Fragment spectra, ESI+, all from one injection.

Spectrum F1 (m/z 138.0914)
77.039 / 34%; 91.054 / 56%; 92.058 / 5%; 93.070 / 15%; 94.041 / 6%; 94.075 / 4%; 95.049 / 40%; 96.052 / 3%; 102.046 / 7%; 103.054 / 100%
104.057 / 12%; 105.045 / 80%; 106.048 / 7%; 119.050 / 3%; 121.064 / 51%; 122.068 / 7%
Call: The ion is C8H12NO+. (p = 1.00). RT 0.4 min.
Fragment ions: 121.064 C8H9O+; 103.054 C8H7+; 95.049 C6H7O+; 93.070 C7H9+; 91.054 C7H7+; 77.039 C6H5+

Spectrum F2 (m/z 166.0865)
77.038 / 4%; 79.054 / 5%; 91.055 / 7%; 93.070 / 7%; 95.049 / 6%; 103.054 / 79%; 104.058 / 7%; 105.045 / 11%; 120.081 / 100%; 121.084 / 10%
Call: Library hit: Phenylalanine; C9H11NO2; [M+H]+; NC(Cc1ccccc1)C(=O)O. (Organic acids and derivatives / Carboxylic acids and derivatives). RT 0.5 min.
Fragment ions: 120.081 C8H10N+ phenylalanine immonium; 103.054 C8H7+; 95.049 C6H7O+; 93.070 C7H9+; 91.055 C7H7+ benzyl/tropylium; 79.054 C6H7+

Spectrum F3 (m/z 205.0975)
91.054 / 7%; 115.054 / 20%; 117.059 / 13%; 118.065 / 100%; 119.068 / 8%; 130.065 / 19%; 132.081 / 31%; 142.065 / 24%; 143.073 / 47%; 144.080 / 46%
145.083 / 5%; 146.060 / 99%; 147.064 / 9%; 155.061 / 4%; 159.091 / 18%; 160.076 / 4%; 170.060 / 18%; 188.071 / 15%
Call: C11H12N2O2, seen as [M+H]+. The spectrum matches Tryptophan, NC(Cc1c[nH]c2ccccc12)C(=O)O (MSI level 2). RT 0.9 min.
Fragment ions: 188.071 C11H10NO2+; 170.060 C11H8NO+; 159.091 C10H11N2+ tryptophan immonium; 146.060 C9H8NO+; 144.080 C10H10N+; 143.073 C10H9N+•; 142.065 C10H8N+; 132.081 C9H10N+; 130.065 C9H8N+ indolylmethyl (quinolinium); 118.065 C8H8N+; 115.054 C9H7+; 91.054 C7H7+

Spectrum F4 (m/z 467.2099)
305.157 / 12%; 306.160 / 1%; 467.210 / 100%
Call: Ion C18H36NaO12+, likely [M+Na]+ of C18H36O12; structure open. Class: Organooxygen compounds. This ion alone may not settle the call. (p = 0.92). RT 1.6 min.
Fragment ions: 467.210 C18H36NaO12+ (precursor); 305.157 C12H26NaO7+

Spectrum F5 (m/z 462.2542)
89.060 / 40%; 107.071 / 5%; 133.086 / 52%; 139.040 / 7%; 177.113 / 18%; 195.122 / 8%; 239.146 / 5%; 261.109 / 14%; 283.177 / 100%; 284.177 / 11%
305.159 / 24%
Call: Ion C18H40NO12+, likely [M+NH4]+ of C18H36O12; structure open. Class: Organooxygen compounds. (p = 0.96). RT 1.6 min.
Fragment ions: 283.177 C12H27O7+; 195.122 C8H19O5+; 177.113 C8H17O4+; 139.040 C7H7O3+; 133.086 C6H13O3+; 107.071 C4H11O3+; 89.060 C4H9O2+
Candidates for C18H36O12 [M+NH4]+, with the chance of each: 0.20 OCCOCCOCCOCCOCCOCCOC1OC(CO)C(O)C(O)C1O (in silico); 0.80 something else

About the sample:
Species: Homo sapiens
Mass spectrometer: maXis
Study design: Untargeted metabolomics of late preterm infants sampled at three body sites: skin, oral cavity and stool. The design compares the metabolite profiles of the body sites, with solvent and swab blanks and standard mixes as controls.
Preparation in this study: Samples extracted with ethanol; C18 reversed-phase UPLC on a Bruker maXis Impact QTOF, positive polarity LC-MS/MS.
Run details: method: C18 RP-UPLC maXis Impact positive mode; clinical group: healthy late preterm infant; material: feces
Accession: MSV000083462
